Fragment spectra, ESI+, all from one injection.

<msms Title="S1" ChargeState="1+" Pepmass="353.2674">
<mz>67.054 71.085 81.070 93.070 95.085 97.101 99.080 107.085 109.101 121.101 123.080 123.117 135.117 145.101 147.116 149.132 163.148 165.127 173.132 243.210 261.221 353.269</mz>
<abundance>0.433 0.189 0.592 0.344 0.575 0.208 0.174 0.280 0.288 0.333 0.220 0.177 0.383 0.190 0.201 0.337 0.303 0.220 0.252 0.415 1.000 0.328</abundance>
<ion>"C5H7+" "C5H11+" "C6H9+" "C7H9+" "C7H11+" "C7H13+" "C6H11O+" "C8H11+" "C8H13+" "" "C8H11O+" "C9H15+" "C10H15+" "C11H13+" "C11H15+" "C11H17+" "C12H19+ (loss of C9H18O4)" "C11H17O+ (loss of C10H20O3)" "C13H17+ (loss of C8H20O4)" "C18H27+ (loss of C3H10O4)" "C18H29O+ (loss of C3H8O3)" "C21H37O4+ (precursor)"</ion>
</msms>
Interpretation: The ion is C21H37O4+. Eluted at 10.2 min.

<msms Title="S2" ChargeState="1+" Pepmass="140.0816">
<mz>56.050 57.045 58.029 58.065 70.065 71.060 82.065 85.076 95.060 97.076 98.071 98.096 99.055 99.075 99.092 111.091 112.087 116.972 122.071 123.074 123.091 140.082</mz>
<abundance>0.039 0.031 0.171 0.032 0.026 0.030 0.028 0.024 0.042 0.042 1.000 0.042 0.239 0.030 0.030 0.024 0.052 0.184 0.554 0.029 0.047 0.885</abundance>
<ion>"" "" "C2H4NO+ (loss of C4H6N2)" "" "" "" "" "" "C5H7N2+ (loss of CH3NO)" "C5H9N2+ (loss of HNCO)" "C4H8N3+ (loss of C2H2O)" "" "C4H7N2O+ (loss of C2H3N)" "" "" "" "C5H10N3+ (loss of CO)" "" "C6H8N3+ (loss of H2O)" "" "" "C6H10N3O+ (precursor)"</ion>
</msms>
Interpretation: The ion is C6H10N3O+. Eluted at 10.2 min.

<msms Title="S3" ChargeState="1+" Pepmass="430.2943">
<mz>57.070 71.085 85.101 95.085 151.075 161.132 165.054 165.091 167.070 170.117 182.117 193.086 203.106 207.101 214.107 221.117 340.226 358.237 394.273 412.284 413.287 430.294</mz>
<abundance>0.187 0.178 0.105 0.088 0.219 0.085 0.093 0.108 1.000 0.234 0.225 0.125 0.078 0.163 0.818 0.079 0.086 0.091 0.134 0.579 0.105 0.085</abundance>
<ion>"C4H9+" "C5H11+" "C6H13+" "C7H11+" "C9H11O2+" "C12H17+" "C9H9O3+" "C10H13O2+" "C9H11O3+" "C9H16NO2+" "C10H16NO2+" "C11H13O3+" "C13H15O2+" "C12H15O3+" "C10H16NO4+" "C13H17O3+" "C22H30NO2+ (loss of C4H10O2)" "C22H32NO3+ (loss of C4H8O)" "C26H36NO2+ (loss of 2 H2O)" "C26H38NO3+ (loss of H2O)" "" "C26H40NO4+ (precursor)"</ion>
</msms>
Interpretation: The ion is C26H40NO4+. Eluted at 10.1 min.

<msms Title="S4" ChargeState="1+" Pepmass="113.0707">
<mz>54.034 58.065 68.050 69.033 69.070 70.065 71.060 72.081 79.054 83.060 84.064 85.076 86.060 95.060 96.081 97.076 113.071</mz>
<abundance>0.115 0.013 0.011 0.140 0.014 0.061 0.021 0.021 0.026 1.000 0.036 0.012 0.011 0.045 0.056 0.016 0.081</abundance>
<ion>"C3H4N+ (loss of C2H5NO)" "" "" "C4H5O+ (loss of CH4N2)" "" "C4H8N+ (loss of HNCO)" "" "" "" "C4H7N2+ (loss of CH2O)" "" "" "" "C5H7N2+ (loss of H2O)" "" "" "C5H9N2O+ (precursor)"</ion>
</msms>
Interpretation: The ion is C5H9N2O+. Eluted at 10.0 min.
Structure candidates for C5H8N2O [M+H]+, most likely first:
  2H-pyrimidin-1-ylmethanol, OCN1C=CC=NC1 24%
  N#CCCN1COC1 (in silico) 3%
  something else 73%

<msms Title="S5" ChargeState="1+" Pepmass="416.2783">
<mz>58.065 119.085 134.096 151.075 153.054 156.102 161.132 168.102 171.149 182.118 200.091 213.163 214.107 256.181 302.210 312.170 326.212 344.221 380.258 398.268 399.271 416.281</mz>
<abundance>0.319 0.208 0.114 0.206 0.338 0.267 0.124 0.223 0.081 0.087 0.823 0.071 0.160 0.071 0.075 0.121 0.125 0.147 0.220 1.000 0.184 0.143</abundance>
<ion>"C3H8N+" "C9H11+" "C9H12N+" "C9H11O2+" "C8H9O3+" "C8H14NO2+" "C12H17+" "C9H14NO2+" "" "C10H16NO2+" "C9H14NO4+" "C16H21+" "C10H16NO4+" "" "C19H28NO2+ (loss of C6H10O2)" "" "C21H28NO2+ (loss of C4H10O2)" "C21H30NO3+ (loss of C4H8O)" "C25H34NO2+ (loss of 2 H2O)" "C25H36NO3+ (loss of H2O)" "" "C25H38NO4+ (precursor)"</ion>
</msms>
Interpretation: Ion C25H38NO4+, likely [M+H]+ of C25H37NO4; structure open. Eluted at 9.9 min.
Structure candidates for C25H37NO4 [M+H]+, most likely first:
  CC1CC(C)C2C(C=CC(C3(C)OC3C)C2C(=O)C2=C(O)C(C(C)C)N(C)C2=O)C1 20%
  something else 80%

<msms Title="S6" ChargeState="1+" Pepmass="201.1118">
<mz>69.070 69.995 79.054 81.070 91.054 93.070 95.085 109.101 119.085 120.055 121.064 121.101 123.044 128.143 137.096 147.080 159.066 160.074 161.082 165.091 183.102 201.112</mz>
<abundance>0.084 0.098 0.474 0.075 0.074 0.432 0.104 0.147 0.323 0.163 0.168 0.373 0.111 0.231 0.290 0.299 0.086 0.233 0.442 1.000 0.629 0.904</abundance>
<ion>"C5H9+ (loss of C5H8O4)" "" "C6H7+ (loss of C4H10O4)" "C6H9+ (loss of C4H8O4)" "C7H7+ (loss of C3H10O4)" "C7H9+ (loss of C3H8O4)" "C7H11+ (loss of C3H6O4)" "C8H13+ (loss of C2H4O4)" "C9H11+ (loss of CH6O4)" "" "C8H9O+ (loss of C2H8O3)" "" "C7H7O2+ (loss of C3H10O2)" "" "C9H13O+ (loss of CH2O2 + H2O)" "C10H11O+ (loss of 3 H2O)" "" "" "" "C10H13O2+ (loss of 2 H2O)" "C10H15O3+ (loss of H2O)" "C10H17O4+ (precursor)"</ion>
</msms>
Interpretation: The ion is C10H17O4+. Eluted at 10.2 min.

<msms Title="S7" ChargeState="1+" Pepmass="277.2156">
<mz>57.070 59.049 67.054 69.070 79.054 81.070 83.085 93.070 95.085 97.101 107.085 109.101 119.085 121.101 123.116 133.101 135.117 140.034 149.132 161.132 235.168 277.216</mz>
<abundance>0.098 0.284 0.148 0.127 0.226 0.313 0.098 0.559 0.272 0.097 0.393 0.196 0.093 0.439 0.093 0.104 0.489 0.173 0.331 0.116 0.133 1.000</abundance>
<ion>"C4H9+" "C3H7O+" "C5H7+" "C5H9+" "C6H7+ (loss of C12H22O2)" "C6H9+ (loss of C12H20O2)" "C6H11+ (loss of C12H18O2)" "C7H9+ (loss of C11H20O2)" "C7H11+ (loss of C11H18O2)" "C7H13+ (loss of C11H16O2)" "C8H11+ (loss of C10H18O2)" "C8H13+ (loss of C10H16O2)" "C9H11+ (loss of C9H18O2)" "" "C9H15+ (loss of C9H14O2)" "C10H13+ (loss of C8H16O2)" "C10H15+ (loss of C8H14O2)" "" "C11H17+ (loss of C7H12O2)" "C12H17+ (loss of C6H12O2)" "C15H23O2+ (loss of C3H6)" "C18H29O2+ (precursor)"</ion>
</msms>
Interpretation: The ion is C18H29O2+. Eluted at 10.2 min.

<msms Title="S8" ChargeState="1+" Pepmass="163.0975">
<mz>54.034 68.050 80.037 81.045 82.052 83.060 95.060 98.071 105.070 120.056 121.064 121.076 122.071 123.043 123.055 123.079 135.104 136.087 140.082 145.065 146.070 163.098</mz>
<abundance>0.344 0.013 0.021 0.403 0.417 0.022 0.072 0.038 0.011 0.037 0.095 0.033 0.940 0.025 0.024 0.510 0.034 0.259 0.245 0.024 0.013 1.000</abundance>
<ion>"C3H4N+ (loss of C5H7N3)" "" "" "C4H5N2+ (loss of C4H6N2)" "" "" "C5H7N2+ (loss of C3H4N2)" "C4H8N3+ (loss of C4H3N)" "" "" "C6H7N3+•" "" "C6H8N3+ (loss of C2H3N)" "" "" "C6H9N3+•" "" "C7H10N3+ (loss of HCN)" "" "" "" "C8H11N4+ (precursor)"</ion>
</msms>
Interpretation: The ion is C8H11N4+. Eluted at 10.2 min.

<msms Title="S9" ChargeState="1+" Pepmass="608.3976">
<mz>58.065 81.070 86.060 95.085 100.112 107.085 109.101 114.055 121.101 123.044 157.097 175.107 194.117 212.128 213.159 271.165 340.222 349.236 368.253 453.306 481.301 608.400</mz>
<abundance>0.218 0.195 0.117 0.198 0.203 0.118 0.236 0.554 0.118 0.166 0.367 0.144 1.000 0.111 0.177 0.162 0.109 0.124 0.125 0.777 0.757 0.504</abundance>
<ion>"C3H8N+" "C6H9+" "C4H8NO+" "C7H11+" "C6H14N+" "C8H11+" "C8H13+" "C5H8NO2+" "" "C7H7O2+" "C7H13N2O2+" "C7H15N2O3+" "C11H16NO2+" "C11H18NO3+" "C11H21N2O2+" "C13H23N2O4+" "C17H30N3O4+" "C21H33O4+" "C19H34N3O4+" "C23H41N4O5+ (loss of C8H13NO2)" "C24H41N4O6+ (loss of C7H13NO)" "C31H54N5O7+ (precursor)"</ion>
</msms>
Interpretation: Ion C31H54N5O7+, likely [M+H]+ of C31H53N5O7; structure open. Eluted at 10.0 min.
Structure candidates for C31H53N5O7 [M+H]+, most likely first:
  CCC(C)C1NC(=O)C2CCCN2C(=O)C(C(C)CC)OC(=O)CCNC(=O)C(C)N(C)C(=O)C(C(C)CC)N(C)C1=O 7%
  CCC(C)C1N=C(O)C2CCCN2C(=O)C(CC(C)C)OC(=O)CCN=C(O)C(C)N(C)C(=O)C(C(C)CC)N(C)C1=O 6%
  something else 87%

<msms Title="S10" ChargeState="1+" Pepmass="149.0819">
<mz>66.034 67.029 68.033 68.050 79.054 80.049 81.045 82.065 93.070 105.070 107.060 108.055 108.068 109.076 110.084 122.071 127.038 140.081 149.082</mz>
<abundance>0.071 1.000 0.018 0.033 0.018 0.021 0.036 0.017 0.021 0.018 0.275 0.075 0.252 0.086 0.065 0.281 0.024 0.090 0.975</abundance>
<ion>"C4H4N+ (loss of C3H5N3)" "C3H3N2+ (loss of C4H6N2)" "" "" "" "" "" "" "" "" "C6H7N2+ (loss of CH2N2)" "C5H6N3+ (loss of C2H3N)" "C6H8N2+•" "C6H9N2+ (loss of CN2)" "" "C6H8N3+ (loss of HCN)" "" "" "C7H9N4+ (precursor)"</ion>
</msms>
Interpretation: The ion is C7H9N4+. Eluted at 10.2 min.

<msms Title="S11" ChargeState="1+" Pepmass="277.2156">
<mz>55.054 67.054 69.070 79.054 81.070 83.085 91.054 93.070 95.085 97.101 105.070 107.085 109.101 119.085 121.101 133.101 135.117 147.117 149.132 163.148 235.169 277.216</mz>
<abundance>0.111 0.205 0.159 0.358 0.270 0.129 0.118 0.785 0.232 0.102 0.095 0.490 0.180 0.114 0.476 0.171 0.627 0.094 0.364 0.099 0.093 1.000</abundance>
<ion>"C4H7+" "C5H7+" "C5H9+" "C6H7+ (loss of C12H22O2)" "C6H9+ (loss of C12H20O2)" "C6H11+ (loss of C12H18O2)" "C7H7+ (loss of C11H22O2)" "C7H9+ (loss of C11H20O2)" "C7H11+ (loss of C11H18O2)" "C7H13+ (loss of C11H16O2)" "C8H9+ (loss of C10H20O2)" "C8H11+ (loss of C10H18O2)" "C8H13+ (loss of C10H16O2)" "C9H11+ (loss of C9H18O2)" "" "C10H13+ (loss of C8H16O2)" "C10H15+ (loss of C8H14O2)" "C11H15+ (loss of C7H14O2)" "C11H17+ (loss of C7H12O2)" "C12H19+ (loss of C6H10O2)" "C15H23O2+ (loss of C3H6)" "C18H29O2+ (precursor)"</ion>
</msms>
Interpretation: The ion is C18H29O2+. Eluted at 10.0 min.

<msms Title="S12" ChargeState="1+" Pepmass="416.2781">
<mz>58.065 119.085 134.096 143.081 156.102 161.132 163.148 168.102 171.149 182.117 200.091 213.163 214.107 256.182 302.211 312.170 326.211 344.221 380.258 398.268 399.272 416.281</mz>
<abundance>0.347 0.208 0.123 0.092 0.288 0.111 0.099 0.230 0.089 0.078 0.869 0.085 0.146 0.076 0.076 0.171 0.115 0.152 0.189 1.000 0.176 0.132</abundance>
<ion>"C3H8N+" "C9H11+" "C9H12N+" "" "C8H14NO2+" "C12H17+" "C12H19+" "C9H14NO2+" "" "C10H16NO2+" "C9H14NO4+" "C16H21+" "C10H16NO4+" "" "C19H28NO2+ (loss of C6H10O2)" "" "C21H28NO2+ (loss of C4H10O2)" "C21H30NO3+ (loss of C4H8O)" "C25H34NO2+ (loss of 2 H2O)" "C25H36NO3+ (loss of H2O)" "" "C25H38NO4+ (precursor)"</ion>
</msms>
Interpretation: Ion C25H38NO4+, likely [M+H]+ of C25H37NO4; structure open. Eluted at 10.1 min.
Structure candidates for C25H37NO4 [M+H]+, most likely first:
  CC1CC(C)C2C(C=CC(C3(C)OC3C)C2C(=O)C2=C(O)C(C(C)C)N(C)C2=O)C1 27%
  something else 73%

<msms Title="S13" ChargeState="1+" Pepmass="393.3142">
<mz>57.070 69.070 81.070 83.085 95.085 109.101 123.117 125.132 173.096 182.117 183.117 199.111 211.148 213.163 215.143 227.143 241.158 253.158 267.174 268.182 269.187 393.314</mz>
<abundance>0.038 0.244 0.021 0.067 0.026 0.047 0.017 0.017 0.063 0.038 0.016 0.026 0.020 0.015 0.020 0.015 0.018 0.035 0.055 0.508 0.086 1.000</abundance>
<ion>"C4H9+" "C5H9+" "C6H9+" "C6H11+" "C7H11+" "C8H13+" "" "" "C12H13O+" "" "" "C14H15O+ (loss of C14H26)" "" "" "" "" "" "C18H21O+ (loss of C10H20)" "C19H23O+ (loss of C9H18)" "C19H24O+•" "" "C28H41O+ (precursor)"</ion>
</msms>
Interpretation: The ion is C28H41O+. Eluted at 10.0 min.

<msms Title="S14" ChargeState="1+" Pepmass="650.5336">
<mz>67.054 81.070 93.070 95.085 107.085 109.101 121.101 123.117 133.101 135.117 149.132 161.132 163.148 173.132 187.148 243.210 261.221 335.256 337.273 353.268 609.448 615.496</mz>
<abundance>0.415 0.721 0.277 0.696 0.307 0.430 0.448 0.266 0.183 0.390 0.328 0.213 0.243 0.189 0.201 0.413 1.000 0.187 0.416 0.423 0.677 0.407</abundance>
<ion>"C5H7+" "C6H9+" "C7H9+" "C7H11+" "C8H11+" "C8H13+" "" "C9H15+" "C10H13+" "C10H15+" "C11H17+" "C12H17+" "C12H19+" "C13H17+" "C14H19+" "C18H27+" "C18H29O+" "" "C21H37O3+" "C21H37O4+" "" "C39H67O5+ (loss of H2O + NH3)"</ion>
</msms>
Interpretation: The ion is C39H72NO6+. Eluted at 10.2 min.

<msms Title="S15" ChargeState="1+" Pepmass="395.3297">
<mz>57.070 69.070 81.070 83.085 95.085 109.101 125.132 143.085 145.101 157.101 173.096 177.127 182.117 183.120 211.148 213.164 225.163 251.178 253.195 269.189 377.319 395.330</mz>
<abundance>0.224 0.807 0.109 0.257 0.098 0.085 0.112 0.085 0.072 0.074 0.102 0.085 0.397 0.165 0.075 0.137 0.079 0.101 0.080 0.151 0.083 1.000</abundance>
<ion>"C4H9+" "C5H9+" "C6H9+" "C6H11+" "C7H11+" "C8H13+" "C9H17+" "C11H11+" "C11H13+" "C12H13+" "C12H13O+" "C12H17O+" "" "" "C16H19+ (loss of C12H24O)" "C16H21+ (loss of C12H22O)" "C17H21+ (loss of C11H22O)" "C19H23+ (loss of C9H20O)" "C19H25+ (loss of C9H18O)" "C19H25O+ (loss of C9H18)" "C28H41+ (loss of H2O)" "C28H43O+ (precursor)"</ion>
</msms>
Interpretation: The ion is C28H43O+. Eluted at 10.2 min.
Structure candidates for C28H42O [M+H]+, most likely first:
  CC(C)C(C)C=CC(C)C1CC=C2C3=C(CCC21C)C1(C)CCC(O)CC1=CC3 31%
  something else 69%

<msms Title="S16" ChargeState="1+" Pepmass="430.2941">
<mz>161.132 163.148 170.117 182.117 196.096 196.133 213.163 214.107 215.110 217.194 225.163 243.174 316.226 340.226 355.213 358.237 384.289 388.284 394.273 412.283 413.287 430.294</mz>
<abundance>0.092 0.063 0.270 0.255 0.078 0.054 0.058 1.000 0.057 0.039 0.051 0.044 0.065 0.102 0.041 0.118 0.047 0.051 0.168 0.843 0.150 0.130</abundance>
<ion>"C12H17+" "C12H19+" "C9H16NO2+" "C10H16NO2+" "C10H14NO3+" "C11H18NO2+" "C16H21+" "C10H16NO4+" "" "C16H25+" "C17H21+" "C17H23O+ (loss of C9H17NO3)" "C20H30NO2+ (loss of C6H10O2)" "C22H30NO2+ (loss of C4H10O2)" "" "C22H32NO3+ (loss of C4H8O)" "C25H38NO2+ (loss of CH2O2)" "C24H38NO3+ (loss of C2H2O)" "C26H36NO2+ (loss of 2 H2O)" "C26H38NO3+ (loss of H2O)" "" "C26H40NO4+ (precursor)"</ion>
</msms>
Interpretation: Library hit: CCC(C)c1c(O)c(C(=O)C2C3C(C)CC(C)CC3C=CC2C2(C)OC2C)c(O)n1C; C26H39NO4; [M+H]+. Eluted at 10.3 min.

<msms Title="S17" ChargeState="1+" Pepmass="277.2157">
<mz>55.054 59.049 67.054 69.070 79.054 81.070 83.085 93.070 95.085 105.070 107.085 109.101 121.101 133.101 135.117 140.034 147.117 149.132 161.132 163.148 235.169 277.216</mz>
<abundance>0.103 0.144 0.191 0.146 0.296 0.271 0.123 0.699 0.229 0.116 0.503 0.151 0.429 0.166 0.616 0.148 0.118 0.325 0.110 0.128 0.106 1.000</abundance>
<ion>"C4H7+" "C3H7O+" "C5H7+" "C5H9+" "C6H7+ (loss of C12H22O2)" "C6H9+ (loss of C12H20O2)" "C6H11+ (loss of C12H18O2)" "C7H9+ (loss of C11H20O2)" "C7H11+ (loss of C11H18O2)" "C8H9+ (loss of C10H20O2)" "C8H11+ (loss of C10H18O2)" "C8H13+ (loss of C10H16O2)" "" "C10H13+ (loss of C8H16O2)" "C10H15+ (loss of C8H14O2)" "" "C11H15+ (loss of C7H14O2)" "C11H17+ (loss of C7H12O2)" "C12H17+ (loss of C6H12O2)" "C12H19+ (loss of C6H10O2)" "C15H23O2+ (loss of C3H6)" "C18H29O2+ (precursor)"</ion>
</msms>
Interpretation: The ion is C18H29O2+. May be an in-source fragment. Eluted at 9.9 min.

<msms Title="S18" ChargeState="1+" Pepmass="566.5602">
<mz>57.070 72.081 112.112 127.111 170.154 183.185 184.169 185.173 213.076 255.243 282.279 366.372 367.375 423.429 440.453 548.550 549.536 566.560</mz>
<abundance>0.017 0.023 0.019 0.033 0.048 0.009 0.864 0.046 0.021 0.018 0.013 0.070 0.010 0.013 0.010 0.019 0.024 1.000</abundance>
<ion>"" "" "" "" "C10H20NO+" "" "C11H22NO+" "" "" "" "" "C24H48NO+" "" "" "" "" "" "C35H72N3O2+ (precursor)"</ion>
</msms>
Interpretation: Ion C35H72N3O2+, likely [M+H]+ of C35H71N3O2; structure open. Class: Fatty Acyls. Eluted at 10.2 min.
Structure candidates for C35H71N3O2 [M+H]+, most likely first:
  CCCCCCCCCCCCCCCCCCCC(=O)NCCCCNCCCNC(=O)CCCCCCC (in silico) 14%
  something else 86%

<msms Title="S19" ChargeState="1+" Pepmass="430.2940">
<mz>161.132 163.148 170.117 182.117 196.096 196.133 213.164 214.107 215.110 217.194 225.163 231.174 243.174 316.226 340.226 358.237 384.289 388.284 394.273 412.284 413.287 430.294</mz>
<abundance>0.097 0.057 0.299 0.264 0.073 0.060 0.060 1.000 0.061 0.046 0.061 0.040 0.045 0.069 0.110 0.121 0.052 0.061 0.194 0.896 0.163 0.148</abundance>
<ion>"C12H17+" "C12H19+" "C9H16NO2+" "C10H16NO2+" "C10H14NO3+" "C11H18NO2+" "C16H21+" "C10H16NO4+" "" "C16H25+" "C17H21+" "C16H23O+ (loss of C10H17NO3)" "C17H23O+ (loss of C9H17NO3)" "C20H30NO2+ (loss of C6H10O2)" "C22H30NO2+ (loss of C4H10O2)" "C22H32NO3+ (loss of C4H8O)" "C25H38NO2+ (loss of CH2O2)" "C24H38NO3+ (loss of C2H2O)" "C26H36NO2+ (loss of 2 H2O)" "C26H38NO3+ (loss of H2O)" "" "C26H40NO4+ (precursor)"</ion>
</msms>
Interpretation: [M+H]+ of C26H39NO4; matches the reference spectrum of CCC(C)c1c(O)c(C(=O)C2C3C(C)CC(C)CC3C=CC2C2(C)OC2C)c(O)n1C. Regioisomers cannot be ruled out by MS2. Eluted at 9.9 min.

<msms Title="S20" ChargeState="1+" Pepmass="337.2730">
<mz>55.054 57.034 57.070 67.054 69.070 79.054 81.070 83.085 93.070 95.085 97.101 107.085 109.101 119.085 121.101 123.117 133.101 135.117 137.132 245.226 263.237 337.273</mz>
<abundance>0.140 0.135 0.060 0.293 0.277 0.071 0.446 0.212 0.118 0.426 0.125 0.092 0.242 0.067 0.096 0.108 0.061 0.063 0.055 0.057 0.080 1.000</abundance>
<ion>"C4H7+" "C3H5O+" "C4H9+" "C5H7+" "C5H9+" "C6H7+" "C6H9+" "C6H11+" "C7H9+" "C7H11+" "C7H13+" "C8H11+" "C8H13+" "C9H11+" "" "C9H15+" "C10H13+" "C10H15+" "C10H17+" "C18H29+ (loss of C3H8O3)" "C18H31O+ (loss of C3H6O2)" "C21H37O3+ (precursor)"</ion>
</msms>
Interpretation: The ion is C21H37O3+. Eluted at 10.0 min.

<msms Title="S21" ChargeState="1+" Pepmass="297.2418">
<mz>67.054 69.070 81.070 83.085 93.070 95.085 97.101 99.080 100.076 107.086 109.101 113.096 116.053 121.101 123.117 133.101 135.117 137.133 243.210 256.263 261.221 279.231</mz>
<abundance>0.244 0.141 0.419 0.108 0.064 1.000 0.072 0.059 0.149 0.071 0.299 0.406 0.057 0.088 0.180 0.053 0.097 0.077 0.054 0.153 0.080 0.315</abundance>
<ion>"C5H7+" "C5H9+" "C6H9+" "C6H11+" "C7H9+" "C7H11+" "C7H13+" "C6H11O+ (loss of C12H22O2)" "" "C8H11+ (loss of C10H22O3)" "C8H13+ (loss of C10H20O3)" "C7H13O+ (loss of C11H20O2)" "" "" "C9H15+ (loss of C9H18O3)" "C10H13+ (loss of C8H20O3)" "C10H15+ (loss of C8H18O3)" "C10H17+ (loss of C8H16O3)" "C18H27+ (loss of 3 H2O)" "" "C18H29O+ (loss of 2 H2O)" "C18H31O2+ (loss of H2O)"</ion>
</msms>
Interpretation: The ion is C18H33O3+. Eluted at 10.0 min.

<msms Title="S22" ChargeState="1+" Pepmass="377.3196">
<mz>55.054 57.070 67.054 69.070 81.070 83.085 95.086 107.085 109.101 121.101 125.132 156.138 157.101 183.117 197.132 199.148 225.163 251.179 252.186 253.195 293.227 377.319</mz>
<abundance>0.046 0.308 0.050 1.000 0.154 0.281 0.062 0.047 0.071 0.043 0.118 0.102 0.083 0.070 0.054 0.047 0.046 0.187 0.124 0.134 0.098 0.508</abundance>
<ion>"C4H7+" "C4H9+" "C5H7+" "C5H9+" "C6H9+" "C6H11+" "C7H11+" "C8H11+" "C8H13+" "" "C9H17+" "" "C12H13+" "C14H15+ (loss of C14H26)" "C15H17+ (loss of C13H24)" "C15H19+ (loss of C13H22)" "C17H21+ (loss of C11H20)" "C19H23+ (loss of C9H18)" "C19H24+•" "C19H25+ (loss of C9H16)" "C22H29+ (loss of C6H12)" "C28H41+ (precursor)"</ion>
</msms>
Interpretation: The ion is C28H41+. Class: Steroids and steroid derivatives. Eluted at 10.0 min.

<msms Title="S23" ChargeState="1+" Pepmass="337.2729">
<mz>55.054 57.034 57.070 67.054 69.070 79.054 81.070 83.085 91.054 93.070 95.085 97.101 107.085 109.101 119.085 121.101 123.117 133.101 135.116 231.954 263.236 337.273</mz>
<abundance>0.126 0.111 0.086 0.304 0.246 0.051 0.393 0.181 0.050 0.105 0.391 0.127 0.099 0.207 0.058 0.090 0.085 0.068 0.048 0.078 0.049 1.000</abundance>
<ion>"C4H7+" "C3H5O+" "C4H9+" "C5H7+" "C5H9+" "C6H7+" "C6H9+" "C6H11+" "C7H7+" "C7H9+" "C7H11+" "C7H13+" "C8H11+" "C8H13+" "C9H11+" "" "C9H15+" "C10H13+" "C10H15+" "" "C18H31O+ (loss of C3H6O2)" "C21H37O3+ (precursor)"</ion>
</msms>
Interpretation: The ion is C21H37O3+. May be an in-source fragment. Eluted at 10.2 min.

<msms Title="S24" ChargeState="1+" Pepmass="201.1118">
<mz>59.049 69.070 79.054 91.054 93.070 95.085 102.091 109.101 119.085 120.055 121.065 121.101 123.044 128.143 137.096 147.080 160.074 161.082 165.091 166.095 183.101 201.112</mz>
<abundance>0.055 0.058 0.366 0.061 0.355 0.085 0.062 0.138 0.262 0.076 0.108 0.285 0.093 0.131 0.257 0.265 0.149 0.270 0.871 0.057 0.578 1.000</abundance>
<ion>"C3H7O+ (loss of C7H10O3)" "C5H9+ (loss of C5H8O4)" "C6H7+ (loss of C4H10O4)" "C7H7+ (loss of C3H10O4)" "C7H9+ (loss of C3H8O4)" "C7H11+ (loss of C3H6O4)" "" "C8H13+ (loss of C2H4O4)" "C9H11+ (loss of CH6O4)" "" "C8H9O+ (loss of C2H8O3)" "" "C7H7O2+ (loss of C3H10O2)" "" "C9H13O+ (loss of CH2O2 + H2O)" "C10H11O+ (loss of 3 H2O)" "" "" "C10H13O2+ (loss of 2 H2O)" "" "C10H15O3+ (loss of H2O)" "C10H17O4+ (precursor)"</ion>
</msms>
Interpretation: The ion is C10H17O4+. Eluted at 9.9 min.

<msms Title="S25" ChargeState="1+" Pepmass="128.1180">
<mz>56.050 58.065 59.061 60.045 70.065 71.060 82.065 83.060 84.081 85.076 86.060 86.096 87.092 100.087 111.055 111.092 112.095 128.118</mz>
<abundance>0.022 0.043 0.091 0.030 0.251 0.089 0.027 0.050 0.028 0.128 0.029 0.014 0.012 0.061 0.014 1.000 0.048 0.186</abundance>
<ion>"" "C3H8N+ (loss of C3H6N2)" "C2H7N2+ (loss of C4H7N)" "" "C4H8N+ (loss of C2H6N2)" "C3H7N2+ (loss of C3H7N)" "" "C4H7N2+ (loss of C2H7N)" "" "C4H9N2+ (loss of C2H5N)" "" "" "" "C4H10N3+ (loss of C2H4)" "" "C6H11N2+ (loss of NH3)" "" "C6H14N3+ (precursor)"</ion>
</msms>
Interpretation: The ion is C6H14N3+. Eluted at 10.1 min.
Structure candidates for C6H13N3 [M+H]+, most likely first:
  2-(2-methyl-4,5-dihydroimidazol-1-yl)ethanamine, CC1=NCCN1CCN 10%
  something else 90%

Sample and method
Species: Alternaria
MS platform: Q Exactive
Material: fungal culture extract
Extract: ethyl acetate
Method: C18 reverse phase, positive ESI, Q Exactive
Time: 3 weeks
Data set: Chemical and Genetic Fungal Diversity
